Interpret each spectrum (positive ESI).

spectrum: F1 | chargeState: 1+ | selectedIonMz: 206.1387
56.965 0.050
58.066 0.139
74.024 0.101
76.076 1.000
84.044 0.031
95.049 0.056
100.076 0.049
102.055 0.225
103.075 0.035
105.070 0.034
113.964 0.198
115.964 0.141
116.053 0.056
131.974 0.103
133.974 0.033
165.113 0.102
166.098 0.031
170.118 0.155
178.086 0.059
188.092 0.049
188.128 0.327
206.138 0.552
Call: Tentative: Dexpanthenol (C9H19NO4, [M+H]+), CC(C)(CO)C(O)C(=O)NCCCO, or a close isomer. Compound class: Lipids and lipid-like molecules > Fatty Acyls. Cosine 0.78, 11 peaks. It comes off at 7.6 min.
Assigned peaks: m/z 206.138 C9H20NO4+ precursor; m/z 188.128 C9H18NO3+ (loss of H2O); m/z 170.118 C9H16NO2+ (loss of 2 H2O); m/z 103.075 C5H11O2+ (loss of C4H9NO2); m/z 102.055 C4H8NO2+ (loss of C5H12O2); m/z 95.049 C6H7O+ (loss of C3H13NO3); m/z 84.044 C4H6NO+ (loss of C5H14O3); m/z 76.076 C3H10NO+ (loss of C6H10O3); m/z 74.024 C2H4NO2+ (loss of C7H16O2); m/z 58.066 C3H8N+ (loss of C6H12O4)

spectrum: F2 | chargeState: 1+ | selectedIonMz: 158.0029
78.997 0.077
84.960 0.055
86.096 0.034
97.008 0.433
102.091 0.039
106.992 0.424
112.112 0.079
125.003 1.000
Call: No annotation. It comes off at 5.2 min.

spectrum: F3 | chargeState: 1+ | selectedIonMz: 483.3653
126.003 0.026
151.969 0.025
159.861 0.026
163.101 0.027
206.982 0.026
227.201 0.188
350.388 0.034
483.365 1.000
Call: C26H52NaO6+; most likely C26H52O6 as [M+Na]+. No structure assigned. This ion alone may not settle the call. Confidence 0.92. It comes off at 8.6 min.
Assigned peaks: m/z 483.365 C26H52NaO6+ precursor; m/z 227.201 C14H27O2+

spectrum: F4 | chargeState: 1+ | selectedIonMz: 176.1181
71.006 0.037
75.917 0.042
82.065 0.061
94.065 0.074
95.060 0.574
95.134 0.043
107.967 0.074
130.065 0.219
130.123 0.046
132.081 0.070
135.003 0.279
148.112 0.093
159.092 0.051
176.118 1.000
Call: Ion formula C10H14N3+; adduct and structure open. Confidence 0.98. It comes off at 8.2 min.
Assigned peaks: m/z 176.118 C10H14N3+ precursor; m/z 159.092 C10H11N2+ (loss of NH3); m/z 132.081 C9H10N+ (loss of CH4N2); m/z 130.065 C9H8N+ (loss of CH6N2); m/z 95.060 C5H7N2+ (loss of C5H7N); m/z 94.065 C6H8N+ (loss of C4H6N2); m/z 82.065 C5H8N+ (loss of C5H6N2)

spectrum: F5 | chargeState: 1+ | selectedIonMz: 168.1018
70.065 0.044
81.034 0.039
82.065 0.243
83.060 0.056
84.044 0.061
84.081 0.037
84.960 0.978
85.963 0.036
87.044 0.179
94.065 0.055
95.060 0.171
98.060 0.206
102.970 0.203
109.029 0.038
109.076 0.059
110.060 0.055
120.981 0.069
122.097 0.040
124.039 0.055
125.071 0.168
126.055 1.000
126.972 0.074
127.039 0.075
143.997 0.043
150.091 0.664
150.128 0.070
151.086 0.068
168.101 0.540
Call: Ion formula C9H14NO2+; adduct and structure open. Confidence 0.99. It comes off at 8.6 min.
Assigned peaks: m/z 168.101 C9H14NO2+ precursor; m/z 150.091 C9H12NO+ (loss of H2O); m/z 126.055 C6H8NO2+ (loss of C3H6); m/z 124.039 C6H6NO2+ (loss of C3H8); m/z 122.097 C8H12N+ (loss of CH2O2); m/z 110.060 C6H8NO+ (loss of C3H6O); m/z 98.060 C5H8NO+ (loss of C4H6O); m/z 94.065 C6H8N+ (loss of C3H6O2); m/z 87.044 C4H7O2+ (loss of C5H7N); m/z 84.044 C4H6NO+ (loss of C5H8O); m/z 82.065 C5H8N+ (loss of C4H6O2); m/z 70.065 C4H8N+ (loss of C5H6O2)

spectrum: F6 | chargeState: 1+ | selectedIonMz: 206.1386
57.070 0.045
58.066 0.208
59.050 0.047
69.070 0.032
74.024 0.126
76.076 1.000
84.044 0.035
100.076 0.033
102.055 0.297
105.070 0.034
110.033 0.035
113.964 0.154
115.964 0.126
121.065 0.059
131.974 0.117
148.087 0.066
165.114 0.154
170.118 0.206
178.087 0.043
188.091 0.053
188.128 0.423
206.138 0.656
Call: C9H20NO4+; most likely C9H19NO4 as [M+H]+. No structure assigned. Confidence 0.82. It comes off at 8.1 min.
Possible structures for C9H19NO4 [M+H]+ (probability): Dexpanthenol, CC(C)(CO)C(O)C(=O)NCCCO (0.26); none of these (0.74)
Assigned peaks: m/z 206.138 C9H20NO4+ precursor; m/z 188.128 C9H18NO3+ (loss of H2O); m/z 170.118 C9H16NO2+ (loss of 2 H2O); m/z 121.065 C8H9O+ (loss of CH11NO3); m/z 102.055 C4H8NO2+ (loss of C5H12O2); m/z 76.076 C3H10NO+ (loss of C6H10O3); m/z 74.024 C2H4NO2+ (loss of C7H16O2); m/z 59.050 C3H7O+ (loss of C6H13NO3); m/z 58.066 C3H8N+ (loss of C6H12O4); m/z 57.070 C4H9+ (loss of C5H11NO4)

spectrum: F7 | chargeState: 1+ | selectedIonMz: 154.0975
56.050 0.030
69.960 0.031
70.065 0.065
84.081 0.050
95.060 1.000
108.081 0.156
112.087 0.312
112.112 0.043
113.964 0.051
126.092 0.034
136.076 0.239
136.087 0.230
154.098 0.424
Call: C7H12N3O+; most likely C7H11N3O as [M+H]+. No structure assigned. Confidence 1.00. It comes off at 9.1 min.
Possible structures for C7H11N3O [M+H]+ (probability): N-Acetylhistamine, CC(=O)NCCc1c[nH]cn1 (0.36); none of these (0.64)
Assigned peaks: m/z 154.098 C7H12N3O+ precursor; m/z 136.087 C7H10N3+ (loss of H2O); m/z 112.087 C5H10N3+ (loss of C2H2O); m/z 95.060 C5H7N2+ (loss of C2H5NO); m/z 84.081 C5H10N+ (loss of C2H2N2O); m/z 70.065 C4H8N+ (loss of C3H4N2O)

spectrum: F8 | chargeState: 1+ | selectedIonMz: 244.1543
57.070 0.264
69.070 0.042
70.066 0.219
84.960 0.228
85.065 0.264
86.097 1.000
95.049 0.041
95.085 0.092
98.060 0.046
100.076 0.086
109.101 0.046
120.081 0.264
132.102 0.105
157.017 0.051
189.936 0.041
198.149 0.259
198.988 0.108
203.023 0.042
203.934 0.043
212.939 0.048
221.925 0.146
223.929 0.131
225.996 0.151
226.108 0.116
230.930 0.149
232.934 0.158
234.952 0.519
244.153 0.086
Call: Ion formula C12H22NO4+; adduct and structure open. Likely class: Carboxylic acids and derivatives. Confidence 1.00. It comes off at 0.5 min.
Assigned peaks: m/z 244.153 C12H22NO4+ precursor; m/z 198.149 C11H20NO2+ (loss of CH2O2); m/z 132.102 C6H14NO2+ (loss of C6H8O2); m/z 120.081 C8H10N+ (loss of C4H12O4); m/z 109.101 C8H13+ (loss of C4H9NO4); m/z 100.076 C5H10NO+ (loss of C7H12O3); m/z 98.060 C5H8NO+ (loss of C7H14O3); m/z 95.085 C7H11+ (loss of C5H11NO4); m/z 95.049 C6H7O+ (loss of C6H15NO3); m/z 86.097 C5H12N+ (loss of C7H10O4); m/z 85.065 C5H9O+ (loss of C7H13NO3); m/z 70.066 C4H8N+ (loss of C8H14O4); m/z 69.070 C5H9+ (loss of C7H13NO4); m/z 57.070 C4H9+ (loss of C8H13NO4)

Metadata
MS platform: Q Exactive
Study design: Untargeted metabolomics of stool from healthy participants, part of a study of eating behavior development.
Run type: blank
Method: C18 RP-UHPLC, Q Exactive, positive mode
Data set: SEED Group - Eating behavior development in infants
